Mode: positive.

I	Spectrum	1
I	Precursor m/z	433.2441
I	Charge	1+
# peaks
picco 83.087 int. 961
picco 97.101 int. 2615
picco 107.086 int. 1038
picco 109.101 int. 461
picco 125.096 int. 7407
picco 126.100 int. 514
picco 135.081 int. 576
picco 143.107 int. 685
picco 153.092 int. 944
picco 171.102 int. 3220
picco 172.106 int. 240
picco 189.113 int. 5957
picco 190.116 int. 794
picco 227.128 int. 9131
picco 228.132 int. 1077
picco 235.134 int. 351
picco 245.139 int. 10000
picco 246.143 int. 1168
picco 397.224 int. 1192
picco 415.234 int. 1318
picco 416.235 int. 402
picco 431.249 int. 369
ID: Tentative composition C21H37O9+. Retention 4.8 min.
Peaks:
- 415.234 C21H35O8+
- 397.224 C21H33O7+
- 245.139 C12H21O5+
- 227.128 C12H19O4+
- 189.113 C9H17O4+
- 171.102 C9H15O3+
- 153.092 C9H13O2+
- 143.107 C8H15O2+
- 135.081 C9H11O+
- 125.096 C8H13O+
- 109.101 C8H13+
- 107.086 C8H11+
- 97.101 C7H13+
- 83.087 C6H11+

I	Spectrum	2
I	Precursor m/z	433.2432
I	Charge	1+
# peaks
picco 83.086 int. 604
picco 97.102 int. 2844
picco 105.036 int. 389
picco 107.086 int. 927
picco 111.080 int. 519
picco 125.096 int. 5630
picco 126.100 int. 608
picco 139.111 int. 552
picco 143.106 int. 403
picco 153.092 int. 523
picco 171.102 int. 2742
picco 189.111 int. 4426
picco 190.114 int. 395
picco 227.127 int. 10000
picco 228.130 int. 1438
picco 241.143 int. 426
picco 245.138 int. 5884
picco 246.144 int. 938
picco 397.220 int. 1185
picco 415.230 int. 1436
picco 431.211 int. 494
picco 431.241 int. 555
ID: Tentative composition C21H37O9+. Retention 4.9 min.
Peaks:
- 415.230 C21H35O8+
- 397.220 C21H33O7+
- 245.138 C12H21O5+
- 241.143 C13H21O4+
- 227.127 C12H19O4+
- 189.111 C9H17O4+
- 171.102 C9H15O3+
- 153.092 C9H13O2+
- 143.106 C8H15O2+
- 139.111 C9H15O+
- 125.096 C8H13O+
- 111.080 C7H11O+
- 107.086 C8H11+
- 97.102 C7H13+
- 83.086 C6H11+

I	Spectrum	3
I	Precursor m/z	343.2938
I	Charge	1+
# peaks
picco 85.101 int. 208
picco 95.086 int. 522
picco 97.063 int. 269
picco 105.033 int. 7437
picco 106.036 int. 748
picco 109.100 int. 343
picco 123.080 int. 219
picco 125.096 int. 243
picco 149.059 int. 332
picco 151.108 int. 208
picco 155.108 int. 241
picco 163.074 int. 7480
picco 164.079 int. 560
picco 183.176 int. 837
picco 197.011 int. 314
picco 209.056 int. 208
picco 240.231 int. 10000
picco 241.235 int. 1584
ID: The ion is C19H39N2O3+. Retention 5.2 min.
Peaks:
- 240.231 C15H30NO+
- 183.176 C12H23O+
- 163.074 C10H11O2+
- 105.033 C7H5O+
- 95.086 C7H11+

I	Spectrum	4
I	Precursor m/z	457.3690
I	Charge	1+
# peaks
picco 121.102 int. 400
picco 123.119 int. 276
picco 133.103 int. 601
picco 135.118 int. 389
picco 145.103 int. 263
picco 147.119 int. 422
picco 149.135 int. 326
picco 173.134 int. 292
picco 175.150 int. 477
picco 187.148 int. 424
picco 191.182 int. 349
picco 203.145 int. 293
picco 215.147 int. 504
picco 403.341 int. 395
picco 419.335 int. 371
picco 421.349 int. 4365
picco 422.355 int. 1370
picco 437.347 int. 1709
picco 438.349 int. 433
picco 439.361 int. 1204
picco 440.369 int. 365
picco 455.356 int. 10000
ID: Formula only (level 4): ion C30H49O3+; adduct uncertain. Retention 8.1 min.
Peaks:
- 439.361 C30H47O2+
- 421.349 C30H45O+
- 187.148 C14H19+
- 175.150 C13H19+
- 147.119 C11H15+
- 133.103 C10H13+

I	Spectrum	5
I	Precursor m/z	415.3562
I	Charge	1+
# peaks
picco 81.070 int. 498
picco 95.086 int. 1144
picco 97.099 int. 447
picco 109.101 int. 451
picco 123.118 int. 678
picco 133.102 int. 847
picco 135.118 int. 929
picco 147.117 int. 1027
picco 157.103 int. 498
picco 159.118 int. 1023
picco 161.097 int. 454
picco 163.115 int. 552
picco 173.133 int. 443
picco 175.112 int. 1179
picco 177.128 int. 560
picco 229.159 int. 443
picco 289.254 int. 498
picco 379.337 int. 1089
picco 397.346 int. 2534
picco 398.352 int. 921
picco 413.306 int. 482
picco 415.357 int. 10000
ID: Likely formula C28H46O2 ([M+H]+, ion C28H47O2+). Likely class: Steroids and steroid derivatives. Retention 9.2 min.
Structure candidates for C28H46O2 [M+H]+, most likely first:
- 7-Ketocampesterol, CC(C)C(C)CCC(C)C1CCC2C3C(=O)C=C4CC(O)CCC4(C)C3CCC12C, p=0.24
- CCC(CCCC1CCC2C3C(=O)C=C4CC(O)CCC4(C)C3CCC12C)C(C)C, p=0.13
- CC(CCCC(C)(C)C)C1CCC2C3C(=O)C=C4CC(O)CCC4(C)C3CCC12C, p=0.08
- CC(C)C(C)CCC(C)C1CCC2C3C(=O)C(=O)C4CCCCC4(C)C3CCC12C, p=0.05
- not listed, p=0.50
Peaks:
- 415.357 precursor
- 397.346 C28H45O+
- 379.337 C28H43+
- 289.254 C20H33O+
- 229.159 C16H21O+
- 177.128 C12H17O+
- 175.112 C12H15O+
- 173.133 C13H17+
- 161.097 C11H13O+
- 159.118 C12H15+
- 157.103 C12H13+
- 147.117 C11H15+
- 135.118 C10H15+
- 133.102 C10H13+
- 123.118 C9H15+
- 109.101 C8H13+
- 95.086 C7H11+
- 81.070 C6H9+

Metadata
Sample origin: Homo sapiens
Acquired on: maXis
Preparation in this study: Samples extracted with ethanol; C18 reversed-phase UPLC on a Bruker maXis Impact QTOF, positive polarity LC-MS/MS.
Material: oral cavity swab
Clinical group: healthy late preterm infant
Method: C18 RP-UPLC maXis Impact positive mode
